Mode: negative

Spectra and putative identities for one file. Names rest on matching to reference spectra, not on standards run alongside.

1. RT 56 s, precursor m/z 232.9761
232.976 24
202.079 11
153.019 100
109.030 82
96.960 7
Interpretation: The ion is C7H5O7S-. Class: Organic sulfuric acids and derivatives.

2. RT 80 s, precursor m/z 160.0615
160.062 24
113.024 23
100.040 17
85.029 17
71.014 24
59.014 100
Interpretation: The ion is C6H10NO4-.

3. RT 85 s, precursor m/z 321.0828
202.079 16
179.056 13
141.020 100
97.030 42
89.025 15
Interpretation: Ion C12H17O10-, likely [M-H]- of C12H18O10; structure open.

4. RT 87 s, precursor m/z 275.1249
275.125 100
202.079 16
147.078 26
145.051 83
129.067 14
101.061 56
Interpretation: Ion C11H19N2O6-, likely [M-H]- of C11H20N2O6; structure open. Class: Carboxylic acids and derivatives.

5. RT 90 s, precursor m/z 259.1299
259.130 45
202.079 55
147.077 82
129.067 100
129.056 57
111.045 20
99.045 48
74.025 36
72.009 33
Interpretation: The ion is C11H19N2O5-. Class: Carboxylic acids and derivatives.

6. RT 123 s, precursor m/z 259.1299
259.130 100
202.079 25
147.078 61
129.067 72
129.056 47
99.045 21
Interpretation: The ion is C11H19N2O5-. Class: Carboxylic acids and derivatives.

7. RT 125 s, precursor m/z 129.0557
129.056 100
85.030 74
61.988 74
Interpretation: The ion is C6H9O3-. Possibly formed in the source.

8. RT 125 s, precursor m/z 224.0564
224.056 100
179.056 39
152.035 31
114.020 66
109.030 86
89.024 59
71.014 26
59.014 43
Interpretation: The ion is C10H10NO5-.

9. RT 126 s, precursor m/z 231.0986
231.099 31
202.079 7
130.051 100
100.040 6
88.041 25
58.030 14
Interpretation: Ion C9H15N2O5-, likely [M-H]- of C9H16N2O5; structure open.

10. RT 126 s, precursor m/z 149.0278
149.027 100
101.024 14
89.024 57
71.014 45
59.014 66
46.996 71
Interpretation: Ion C5H9O3S-, likely [M-H]- of C5H10O3S; structure open.
Structure candidates for C5H10O3S [M-H]-, most likely first: 2-hydroxy-4-(methylthio)butanoate, CSCCC(O)C(=O)O (0.46); 2-(sulfanylmethyl)oxolane-3,4-diol, OC1COC(CS)C1O (0.05); not listed (0.49)

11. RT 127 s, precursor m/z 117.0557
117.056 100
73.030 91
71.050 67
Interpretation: The ion is C5H9O3-.

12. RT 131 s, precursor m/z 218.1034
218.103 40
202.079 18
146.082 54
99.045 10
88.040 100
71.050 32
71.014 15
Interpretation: Neutral formula C9H17NO5 ([M-H]-); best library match pantothenic acid, SMILES C(O)C(C)(C)C(O)C(=O)NCCC(=O)O. (Organooxygen compounds)

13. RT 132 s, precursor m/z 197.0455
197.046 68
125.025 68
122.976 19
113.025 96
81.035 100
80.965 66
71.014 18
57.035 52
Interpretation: The ion is C9H9O5-.

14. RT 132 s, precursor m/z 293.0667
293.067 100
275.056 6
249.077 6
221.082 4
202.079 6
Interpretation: Ion C14H13O7-, likely [M-H]- of C14H14O7; structure open.

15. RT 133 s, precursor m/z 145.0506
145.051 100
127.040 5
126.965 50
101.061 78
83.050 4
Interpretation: The ion is C6H9O4-.

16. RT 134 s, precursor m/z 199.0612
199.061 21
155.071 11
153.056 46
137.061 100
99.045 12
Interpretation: The ion is C9H11O5-.

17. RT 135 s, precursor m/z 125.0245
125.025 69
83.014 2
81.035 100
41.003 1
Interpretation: Ion C6H5O3-, likely [M-H]- of C6H6O3; structure open.
Structure candidates for C6H6O3 [M-H]-, most likely first: 4-Hydroxy-6-methyl-2-pyrone, Cc1cc(O)cc(=O)o1 (0.15); not listed (0.85)

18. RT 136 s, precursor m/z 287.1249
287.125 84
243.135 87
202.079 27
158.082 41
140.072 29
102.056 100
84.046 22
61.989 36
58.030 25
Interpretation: The ion is C12H19N2O6-. Class: Carboxylic acids and derivatives.

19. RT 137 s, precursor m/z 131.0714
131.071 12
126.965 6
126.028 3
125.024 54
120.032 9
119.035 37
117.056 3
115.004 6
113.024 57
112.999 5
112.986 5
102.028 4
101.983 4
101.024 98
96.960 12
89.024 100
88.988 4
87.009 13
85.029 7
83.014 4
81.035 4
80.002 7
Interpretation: The ion is C6H11O3-.

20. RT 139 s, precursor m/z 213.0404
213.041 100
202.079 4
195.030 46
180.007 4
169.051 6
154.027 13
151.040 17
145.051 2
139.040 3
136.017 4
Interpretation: Ion C9H9O6-, likely [M-H]- of C9H10O6; structure open.
